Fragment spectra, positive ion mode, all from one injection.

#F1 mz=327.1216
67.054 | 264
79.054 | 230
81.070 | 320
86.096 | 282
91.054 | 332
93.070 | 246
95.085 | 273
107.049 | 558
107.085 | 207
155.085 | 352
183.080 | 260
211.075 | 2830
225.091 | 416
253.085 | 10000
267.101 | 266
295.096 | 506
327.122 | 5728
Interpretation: Ion formula C19H19O5+; adduct and structure open. Estimated probability 0.93. Elutes at 2.6 min.
Peak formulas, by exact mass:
107.049 C7H7O+
211.075 C14H11O2+ loss of C5H8O3
225.091 C15H13O2+ loss of C4H6O3
253.085 C16H13O3+ loss of C3H6O2
295.096 C18H15O4+ loss of CH4O
327.122 precursor

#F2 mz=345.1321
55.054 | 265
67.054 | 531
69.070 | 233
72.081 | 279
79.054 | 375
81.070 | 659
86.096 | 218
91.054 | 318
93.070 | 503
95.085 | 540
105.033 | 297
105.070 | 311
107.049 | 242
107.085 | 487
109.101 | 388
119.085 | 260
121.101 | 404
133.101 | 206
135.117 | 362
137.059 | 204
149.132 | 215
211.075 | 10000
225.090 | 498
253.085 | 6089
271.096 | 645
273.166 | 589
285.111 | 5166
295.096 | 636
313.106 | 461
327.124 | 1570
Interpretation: Likely formula C19H20O6 ([M+H]+, ion C19H21O6+). Estimated probability 0.90. Elutes at 2.6 min.
Peak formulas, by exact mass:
67.054 C5H7+
81.070 C6H9+
93.070 C7H9+
95.085 C7H11+
107.085 C8H11+
121.101 C9H13+
211.075 C14H11O2+ loss of C5H10O4
225.090 C15H13O2+ loss of C4H8O4
253.085 C16H13O3+ loss of C3H8O3
271.096 C16H15O4+ loss of C3H6O2
285.111 C17H17O4+ loss of C2H4O2
295.096 C18H15O4+ loss of CH6O2
313.106 C18H17O5+ loss of CH4O

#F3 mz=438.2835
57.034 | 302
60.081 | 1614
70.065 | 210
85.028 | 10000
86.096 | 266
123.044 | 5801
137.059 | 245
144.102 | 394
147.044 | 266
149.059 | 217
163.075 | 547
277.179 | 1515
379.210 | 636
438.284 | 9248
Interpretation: CAR 17:4;O2, C24H39NO6, [M+H]+; acylcarnitine by its class-specific fragments. Elutes at 2.5 min.
Peak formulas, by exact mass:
60.081 C3H10N+
85.028 C4H5O2+
123.044 C7H7O2+
163.075 C10H11O2+
277.179 C17H25O3+ loss of C7H15NO3
379.210 C21H31O6+ loss of C3H9N
438.284 precursor

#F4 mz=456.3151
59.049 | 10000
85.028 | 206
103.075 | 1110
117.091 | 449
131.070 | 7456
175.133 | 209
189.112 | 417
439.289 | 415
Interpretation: Likely formula C21H42O9 ([M+NH4]+, ion C21H46NO9+). Likely class: Organooxygen compounds. Estimated probability 0.98. Elutes at 2.6 min.
Peak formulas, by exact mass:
59.049 C3H7O+
103.075 C5H11O2+
117.091 C6H13O2+
131.070 C6H11O3+
189.112 C9H17O4+
439.289 C21H43O9+ loss of NH3
Structure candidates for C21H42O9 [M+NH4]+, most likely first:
CC(O)COC(C)COC(C)COC(C)COC(C)COC(C)COC(C)C(=O)O (in silico) (15%)
CC(O)COC(C)COC(C)COC(C)COC(C)COC(C)COCCC(=O)O (5%)
not listed (80%)

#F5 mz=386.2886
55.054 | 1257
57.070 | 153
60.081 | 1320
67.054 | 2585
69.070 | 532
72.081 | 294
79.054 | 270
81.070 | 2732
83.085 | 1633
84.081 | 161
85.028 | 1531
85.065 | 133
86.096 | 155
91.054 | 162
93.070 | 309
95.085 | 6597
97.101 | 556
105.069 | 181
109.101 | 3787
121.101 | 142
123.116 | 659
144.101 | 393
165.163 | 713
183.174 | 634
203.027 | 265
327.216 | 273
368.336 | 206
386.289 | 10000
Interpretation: Ion formula C21H40NO5+; adduct and structure open. Estimated probability 1.00. Elutes at 2.7 min.
Peak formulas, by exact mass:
55.054 C4H7+
60.081 C3H10N+
67.054 C5H7+
69.070 C5H9+
72.081 C4H10N+
79.054 C6H7+
81.070 C6H9+
83.085 C6H11+
85.028 C4H5O2+
93.070 C7H9+
95.085 C7H11+
97.101 C7H13+
109.101 C8H13+
123.116 C9H15+
144.101 C7H14NO2+
165.163 C12H21+
183.174 C12H23O+
327.216 C18H31O5+ loss of C3H9N
386.289 precursor

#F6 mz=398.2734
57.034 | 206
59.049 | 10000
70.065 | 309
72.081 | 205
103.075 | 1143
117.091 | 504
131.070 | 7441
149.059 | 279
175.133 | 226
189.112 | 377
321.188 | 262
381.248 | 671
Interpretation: Likely formula C18H36O8 ([M+NH4]+, ion C18H40NO8+). Likely class: Organooxygen compounds. Estimated probability 0.98. Elutes at 2.5 min.
Peak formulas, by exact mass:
59.049 C3H7O+
103.075 C5H11O2+
117.091 C6H13O2+
131.070 C6H11O3+
381.248 C18H37O8+ loss of NH3
Structure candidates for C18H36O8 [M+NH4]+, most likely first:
CC(O)COC(C)COC(C)COC(C)COC(C)COC(C)C(=O)O (in silico) (20%)
CC(O)COC(C)COC(C)COC(C)C(=O)OC(C)COC(C)CO (3%)
not listed (77%)

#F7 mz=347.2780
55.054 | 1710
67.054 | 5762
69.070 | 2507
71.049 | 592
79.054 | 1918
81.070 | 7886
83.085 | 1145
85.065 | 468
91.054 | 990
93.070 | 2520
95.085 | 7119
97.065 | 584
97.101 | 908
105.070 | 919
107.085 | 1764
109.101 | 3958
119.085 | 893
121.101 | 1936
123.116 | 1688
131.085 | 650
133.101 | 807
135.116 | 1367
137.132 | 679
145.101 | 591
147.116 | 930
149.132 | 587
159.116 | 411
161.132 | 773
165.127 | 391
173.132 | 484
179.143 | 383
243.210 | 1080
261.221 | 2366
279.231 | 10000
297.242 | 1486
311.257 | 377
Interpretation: Likely formula C19H38O5 ([M+H]+, ion C19H39O5+). Likely class: Fatty Acyls. Estimated probability 0.98. Elutes at 2.7 min.
Peak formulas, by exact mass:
55.054 C4H7+
67.054 C5H7+
69.070 C5H9+
71.049 C4H7O+
79.054 C6H7+
81.070 C6H9+
83.085 C6H11+
85.065 C5H9O+
91.054 C7H7+
93.070 C7H9+
95.085 C7H11+
97.065 C6H9O+
97.101 C7H13+
105.070 C8H9+
107.085 C8H11+
109.101 C8H13+
119.085 C9H11+
121.101 C9H13+
123.116 C9H15+
131.085 C10H11+
133.101 C10H13+
135.116 C10H15+
137.132 C10H17+
145.101 C11H13+
147.116 C11H15+
149.132 C11H17+ loss of C8H22O5
159.116 C12H15+ loss of C7H24O5
161.132 C12H17+ loss of C7H22O5
173.132 C13H17+ loss of C6H22O5
243.210 C18H27+ loss of CH12O5
261.221 C18H29O+ loss of CH10O4
279.231 C18H31O2+ loss of CH8O3
297.242 C18H33O3+ loss of CH6O2
Structure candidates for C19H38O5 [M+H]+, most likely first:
methyl 9,10,18-trihydroxyoctadecanoate, COC(=O)CCCCCCCC(O)C(O)CCCCCCCCO (4%)
9,18-dihydroxy-10-methoxyoctadecanoic acid, COC(CCCCCCCCO)C(O)CCCCCCCC(=O)O (4%)
10,18-dihydroxy-9-methoxyoctadecanoic acid, COC(CCCCCCCC(=O)O)C(O)CCCCCCCCO (4%)
not listed (88%)

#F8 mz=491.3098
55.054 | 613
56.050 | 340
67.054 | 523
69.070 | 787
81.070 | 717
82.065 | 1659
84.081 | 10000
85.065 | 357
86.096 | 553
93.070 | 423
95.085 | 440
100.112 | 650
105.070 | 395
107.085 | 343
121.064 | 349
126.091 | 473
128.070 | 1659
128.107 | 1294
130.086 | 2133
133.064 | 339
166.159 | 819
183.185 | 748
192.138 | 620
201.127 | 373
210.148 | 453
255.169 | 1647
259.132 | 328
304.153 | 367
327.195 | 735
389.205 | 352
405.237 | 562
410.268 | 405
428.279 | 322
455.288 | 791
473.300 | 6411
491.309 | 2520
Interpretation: Best ion formula, uncertain: C27H43N2O6+. Estimated probability 0.77. Elutes at 2.6 min.
Peak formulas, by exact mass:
55.054 C4H7+
67.054 C5H7+
69.070 C5H9+
81.070 C6H9+
82.065 C5H8N+
84.081 C5H10N+
86.096 C5H12N+
93.070 C7H9+
95.085 C7H11+
100.112 C6H14N+
126.091 C7H12NO+
128.070 C6H10NO2+
128.107 C7H14NO+
130.086 C6H12NO2+
166.159 C11H20N+
183.185 C11H23N2+
192.138 C12H18NO+
210.148 C12H20NO2+
255.169 C13H23N2O3+
327.195 C21H27O3+ loss of C6H16N2O3
405.237 C22H33N2O5+ loss of C5H10O
410.268 C26H36NO3+ loss of CH7NO3
455.288 C27H39N2O4+ loss of 2 H2O
473.300 C27H41N2O5+ loss of H2O
491.309 precursor

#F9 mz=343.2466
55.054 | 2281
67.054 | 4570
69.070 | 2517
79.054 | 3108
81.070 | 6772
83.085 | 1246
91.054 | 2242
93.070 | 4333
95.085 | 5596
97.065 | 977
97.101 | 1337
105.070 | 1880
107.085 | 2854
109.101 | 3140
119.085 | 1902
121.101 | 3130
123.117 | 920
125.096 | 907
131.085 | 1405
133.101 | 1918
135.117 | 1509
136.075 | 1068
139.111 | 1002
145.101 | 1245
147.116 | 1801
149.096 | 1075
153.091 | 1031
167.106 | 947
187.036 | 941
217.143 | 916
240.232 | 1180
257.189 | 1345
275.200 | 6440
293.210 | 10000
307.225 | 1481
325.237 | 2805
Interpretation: Likely formula C19H34O5 ([M+H]+, ion C19H35O5+). Estimated probability 0.91. Elutes at 2.7 min.
Peak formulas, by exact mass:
55.054 C4H7+
67.054 C5H7+
69.070 C5H9+
79.054 C6H7+
81.070 C6H9+
83.085 C6H11+
91.054 C7H7+
93.070 C7H9+
95.085 C7H11+
97.065 C6H9O+
97.101 C7H13+
105.070 C8H9+
107.085 C8H11+
109.101 C8H13+
119.085 C9H11+
121.101 C9H13+
123.117 C9H15+
125.096 C8H13O+
131.085 C10H11+
133.101 C10H13+
135.117 C10H15+
139.111 C9H15O+
145.101 C11H13+ loss of C8H22O5
147.116 C11H15+ loss of C8H20O5
149.096 C10H13O+ loss of C9H22O4
153.091 C9H13O2+ loss of C10H22O3
167.106 C10H15O2+ loss of C9H20O3
217.143 C11H21O4+ loss of C8H14O
257.189 C18H25O+ loss of CH10O4
275.200 C18H27O2+ loss of CH8O3
293.210 C18H29O3+ loss of CH6O2
307.225 C19H31O3+ loss of 2 H2O
325.237 C19H33O4+ loss of H2O
Structure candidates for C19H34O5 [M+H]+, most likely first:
13-Hydroxy-9-methoxy-10-oxo-11-octadecenoic acid, CCCCCC(O)C=CC(=O)C(CCCCCCCC(=O)O)OC (9%)
not listed (91%)

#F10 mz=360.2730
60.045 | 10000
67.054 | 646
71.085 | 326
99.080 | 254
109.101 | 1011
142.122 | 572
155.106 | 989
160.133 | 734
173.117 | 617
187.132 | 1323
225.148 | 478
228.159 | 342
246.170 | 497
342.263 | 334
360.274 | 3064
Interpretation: Likely formula C19H37NO5 ([M+H]+, ion C19H38NO5+). Estimated probability 0.79. Elutes at 2.6 min.
Peak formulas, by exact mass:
60.045 C2H6NO+
67.054 C5H7+
109.101 C8H13+
142.122 C8H16NO+
155.106 C9H15O2+
160.133 C8H18NO2+
173.117 C9H17O3+ loss of C10H21NO2
187.132 C10H19O3+ loss of C9H19NO2
246.170 C12H24NO4+ loss of C7H14O
360.274 precursor

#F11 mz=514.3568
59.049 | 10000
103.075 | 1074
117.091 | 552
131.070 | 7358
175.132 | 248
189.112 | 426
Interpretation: Likely formula C24H48O10 ([M+NH4]+, ion C24H52NO10+). Estimated probability 0.98. Elutes at 2.7 min.
Peak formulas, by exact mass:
59.049 C3H7O+
103.075 C5H11O2+
117.091 C6H13O2+
131.070 C6H11O3+
189.112 C9H17O4+
Structure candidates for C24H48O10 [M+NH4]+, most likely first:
CC(O)COC(C)COC(C)COC(C)COC(C)COC(C)COC(C)COC(C)C(=O)O (in silico) (16%)
CC(O)COC(C)COC(C)COC(C)C(=O)OC(C)COC(C)COC(C)COC(C)CO (8%)
CC(O)COC(C)COC(C)COC(C)COC(C)COC(C)COC(C)COCCC(=O)O (4%)
not listed (72%)

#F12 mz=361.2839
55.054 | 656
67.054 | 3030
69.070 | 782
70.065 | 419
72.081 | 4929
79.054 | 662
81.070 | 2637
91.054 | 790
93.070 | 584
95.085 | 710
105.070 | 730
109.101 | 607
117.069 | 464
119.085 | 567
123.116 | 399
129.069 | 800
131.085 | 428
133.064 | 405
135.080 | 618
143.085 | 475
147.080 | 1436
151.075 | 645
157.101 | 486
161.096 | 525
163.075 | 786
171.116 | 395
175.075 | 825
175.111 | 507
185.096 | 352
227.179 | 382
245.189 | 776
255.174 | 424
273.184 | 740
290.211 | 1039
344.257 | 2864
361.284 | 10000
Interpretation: Best ion formula, uncertain: C22H37N2O2+. Estimated probability 0.52. Elutes at 2.6 min.
Peak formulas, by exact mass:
55.054 C4H7+
67.054 C5H7+
69.070 C5H9+
70.065 C4H8N+
72.081 C4H10N+
79.054 C6H7+
81.070 C6H9+
91.054 C7H7+
93.070 C7H9+
95.085 C7H11+
105.070 C8H9+
109.101 C8H13+
117.069 C9H9+
119.085 C9H11+
123.116 C9H15+
129.069 C10H9+
131.085 C10H11+
133.064 C9H9O+
135.080 C9H11O+
143.085 C11H11+
147.080 C10H11O+
151.075 C9H11O2+
157.101 C12H13+
161.096 C11H13O+
163.075 C10H11O2+ loss of C12H26N2
171.116 C13H15+ loss of C9H22N2O2
175.075 C11H11O2+ loss of C11H26N2
175.111 C12H15O+ loss of C10H22N2O
185.096 C13H13O+ loss of C9H24N2O
227.179 C17H23+ loss of C5H14N2O2
245.189 C17H25O+ loss of C5H12N2O
273.184 C18H25O2+ loss of C4H12N2
290.211 C18H28NO2+ loss of C4H9N
344.257 C22H34NO2+ loss of NH3
361.284 precursor

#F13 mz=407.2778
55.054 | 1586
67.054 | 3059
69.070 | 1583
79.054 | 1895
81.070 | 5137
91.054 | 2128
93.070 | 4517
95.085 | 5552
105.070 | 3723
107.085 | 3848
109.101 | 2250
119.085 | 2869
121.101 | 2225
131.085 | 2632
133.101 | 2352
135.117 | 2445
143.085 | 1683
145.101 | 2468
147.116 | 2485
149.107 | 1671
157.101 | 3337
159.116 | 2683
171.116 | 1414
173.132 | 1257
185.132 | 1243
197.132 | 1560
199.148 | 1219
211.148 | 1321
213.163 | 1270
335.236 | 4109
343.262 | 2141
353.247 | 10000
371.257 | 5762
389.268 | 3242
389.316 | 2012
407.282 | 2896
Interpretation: Likely formula C24H38O5 ([M+H]+, ion C24H39O5+). Likely class: Steroids and steroid derivatives. Estimated probability 0.96. Elutes at 2.7 min.
Peak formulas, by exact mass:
55.054 C4H7+
67.054 C5H7+
69.070 C5H9+
79.054 C6H7+
81.070 C6H9+
91.054 C7H7+
93.070 C7H9+
95.085 C7H11+
105.070 C8H9+
107.085 C8H11+
109.101 C8H13+
119.085 C9H11+
121.101 C9H13+
131.085 C10H11+
133.101 C10H13+
135.117 C10H15+
143.085 C11H11+
145.101 C11H13+
147.116 C11H15+
157.101 C12H13+
159.116 C12H15+
171.116 C13H15+
173.132 C13H17+
185.132 C14H17+
197.132 C15H17+
199.148 C15H19+
211.148 C16H19+ loss of C8H20O5
213.163 C16H21+ loss of C8H18O5
335.236 C24H31O+ loss of H8O4
343.262 C23H35O2+ loss of CH2O2 + H2O
353.247 C24H33O2+ loss of 3 H2O
371.257 C24H35O3+ loss of 2 H2O
389.268 C24H37O4+ loss of H2O
407.282 precursor
Structure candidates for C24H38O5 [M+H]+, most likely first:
CC(CCC(=O)O)C1CCC2C3C(=O)C(O)C4CC(O)CCC4(C)C3CCC12C (14%)
3alpha,12beta-Dihydroxy-11-oxo-5beta-cholan-24-oic Acid, CC(CCC(=O)O)C1CCC2C3CCC4CC(O)CCC4(C)C3C(=O)C(O)C12C (6%)
7-Ketodeoxycholic acid, CC(CCC(=O)O)C1CCC2C3C(=O)CC4CC(O)CCC4(C)C3CC(O)C12C (4%)
CC(CCC(=O)O)C1CCC2C3CCC4CC(O)CCC4(C)C3CC(=O)OC12C (4%)
not listed (72%)

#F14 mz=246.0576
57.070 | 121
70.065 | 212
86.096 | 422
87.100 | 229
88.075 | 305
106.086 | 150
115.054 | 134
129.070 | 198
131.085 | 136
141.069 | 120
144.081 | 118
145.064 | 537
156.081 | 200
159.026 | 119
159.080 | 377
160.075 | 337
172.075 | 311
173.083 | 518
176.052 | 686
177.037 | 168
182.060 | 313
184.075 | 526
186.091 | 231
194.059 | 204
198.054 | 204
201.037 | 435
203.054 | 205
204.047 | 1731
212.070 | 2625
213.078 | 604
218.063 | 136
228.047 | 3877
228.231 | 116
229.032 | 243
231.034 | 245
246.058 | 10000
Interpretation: Likely formula C13H11NO2S ([M+H]+, ion C13H12NO2S+). Estimated probability 0.98. Elutes at 2.6 min.
Peak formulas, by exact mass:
129.070 C10H9+ loss of C3H3NO2S
145.064 C10H9O+ loss of C3H3NOS
156.081 C11H10N+ loss of C2H2O2S
159.080 C11H11O+ loss of C2HNOS
160.075 C10H10NO+ loss of C3H2OS
172.075 C11H10NO+ loss of C2H2OS
173.083 C11H11NO+•
176.052 C10H10NS+ loss of C3H2O2
177.037 C10H9OS+ loss of C3H3NO
182.060 C12H8NO+ loss of CH4OS
184.075 C12H10NO+ loss of CH2OS
186.091 C12H12NO+ loss of COS
194.059 C13H8NO+ loss of H4OS
198.054 C12H8NO2+ loss of CH4S
201.037 C12H9OS+ loss of CH3NO
204.047 C11H10NOS+ loss of C2H2O
212.070 C13H10NO2+ loss of H2S
213.078 C13H11NO2+•
228.047 C13H10NOS+ loss of H2O
229.032 C13H9O2S+ loss of NH3
246.058 precursor

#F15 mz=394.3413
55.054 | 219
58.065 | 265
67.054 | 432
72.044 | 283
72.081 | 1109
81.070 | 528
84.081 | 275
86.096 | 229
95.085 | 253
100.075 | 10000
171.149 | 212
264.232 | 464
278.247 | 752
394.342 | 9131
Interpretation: Likely formula C23H43N3O2 ([M+H]+, ion C23H44N3O2+). Estimated probability 0.94. Elutes at 2.7 min.
Peak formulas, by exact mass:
67.054 C5H7+
72.081 C4H10N+
81.070 C6H9+
100.075 C5H10NO+
264.232 C17H30NO+ loss of C6H14N2O
278.247 C18H32NO+ loss of C5H12N2O
394.342 precursor
Structure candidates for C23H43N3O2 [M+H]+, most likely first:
CCCCCC=CCC=CCCCC(=O)NCCCCNCCCNC(C)=O (in silico) (15%)
not listed (85%)

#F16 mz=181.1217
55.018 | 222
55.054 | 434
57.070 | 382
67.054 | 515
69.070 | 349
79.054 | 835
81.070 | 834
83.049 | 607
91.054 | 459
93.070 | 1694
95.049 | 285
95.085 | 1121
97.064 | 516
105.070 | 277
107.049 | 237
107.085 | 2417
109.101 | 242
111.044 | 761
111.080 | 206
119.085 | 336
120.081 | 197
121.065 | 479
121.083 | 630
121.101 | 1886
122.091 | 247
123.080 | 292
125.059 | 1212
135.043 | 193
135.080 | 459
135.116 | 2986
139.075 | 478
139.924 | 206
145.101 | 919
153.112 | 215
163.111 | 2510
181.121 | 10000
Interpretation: [M+H]+, C11H16O2, CC1(C)CCCC2(C)OC(=O)C=C12, Dihydroactinidiolide [level 2]. (Organoheterocyclic compounds / Benzofurans). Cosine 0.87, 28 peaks. Elutes at 2.7 min.
Peak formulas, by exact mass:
55.054 C4H7+ loss of C7H10O2
57.070 C4H9+ loss of C7H8O2
67.054 C5H7+ loss of C6H10O2
69.070 C5H9+ loss of C6H8O2
79.054 C6H7+ loss of C5H10O2
81.070 C6H9+ loss of C5H8O2
91.054 C7H7+ loss of C4H10O2
93.070 C7H9+ loss of C4H8O2
95.085 C7H11+ loss of C4H6O2
97.064 C6H9O+ loss of C5H8O
105.070 C8H9+ loss of C3H8O2
107.049 C7H7O+ loss of C4H10O
107.085 C8H11+ loss of C3H6O2
109.101 C8H13+ loss of C3H4O2
111.044 C6H7O2+ loss of C5H10
119.085 C9H11+ loss of C2H6O2
121.065 C8H9O+ loss of C3H8O
121.101 C9H13+ loss of C2H4O2
123.080 C8H11O+ loss of C3H6O
125.059 C7H9O2+ loss of C4H8
135.116 C10H15+ loss of CH2O2
139.075 C8H11O2+ loss of C3H6
145.101 C11H13+ loss of 2 H2O
163.111 C11H15O+ loss of H2O
181.121 precursor

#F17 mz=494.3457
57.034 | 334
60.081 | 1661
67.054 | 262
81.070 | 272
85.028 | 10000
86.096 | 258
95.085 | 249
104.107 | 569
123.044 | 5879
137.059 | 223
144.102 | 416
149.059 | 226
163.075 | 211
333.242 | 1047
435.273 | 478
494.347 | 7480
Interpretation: CAR 21:4;O2, C28H47NO6, [M+H]+; acylcarnitine by its class-specific fragments. Elutes at 2.7 min.
Peak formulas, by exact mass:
60.081 C3H10N+
85.028 C4H5O2+
104.107 C5H14NO+
123.044 C7H7O2+
144.102 C7H14NO2+
333.242 C21H33O3+ loss of C7H15NO3
435.273 C25H39O6+ loss of C3H9N
494.347 precursor

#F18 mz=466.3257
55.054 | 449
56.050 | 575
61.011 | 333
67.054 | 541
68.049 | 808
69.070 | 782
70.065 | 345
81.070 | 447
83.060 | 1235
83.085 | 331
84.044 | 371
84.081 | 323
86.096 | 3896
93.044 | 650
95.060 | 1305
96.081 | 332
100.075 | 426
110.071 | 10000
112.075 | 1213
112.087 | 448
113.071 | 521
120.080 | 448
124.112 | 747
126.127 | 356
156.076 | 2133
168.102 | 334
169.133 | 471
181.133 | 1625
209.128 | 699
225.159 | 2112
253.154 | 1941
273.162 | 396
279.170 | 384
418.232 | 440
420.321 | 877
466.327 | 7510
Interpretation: Formula C25H43N3O5 ([M+H]+), rings plus double bonds: 6. No structure assigned. Elutes at 2.6 min.
Peak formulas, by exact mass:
55.054 C4H7+
56.050 C3H6N+
67.054 C5H7+
68.049 C4H6N+
69.070 C5H9+
81.070 C6H9+
83.060 C4H7N2+
86.096 C5H12N+
93.044 C5H5N2+
95.060 C5H7N2+
100.075 C5H10NO+
110.071 C5H8N3+
112.087 C5H10N3+
113.071 C5H9N2O+
120.080 C8H10N+
124.112 C8H14N+
156.076 C6H10N3O2+
169.133 C9H17N2O+
181.133 C10H17N2O+
209.128 C11H17N2O2+
225.159 C12H21N2O2+
253.154 C13H21N2O3+
420.321 C24H42N3O3+ loss of CH2O2
466.327 precursor

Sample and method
Sample origin: Mus musculus
MS platform: Q Exactive
Material: stomach tissue
Method: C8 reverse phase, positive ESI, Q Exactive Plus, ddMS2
Dataset: Mice GIMap Stomach Positive
Repository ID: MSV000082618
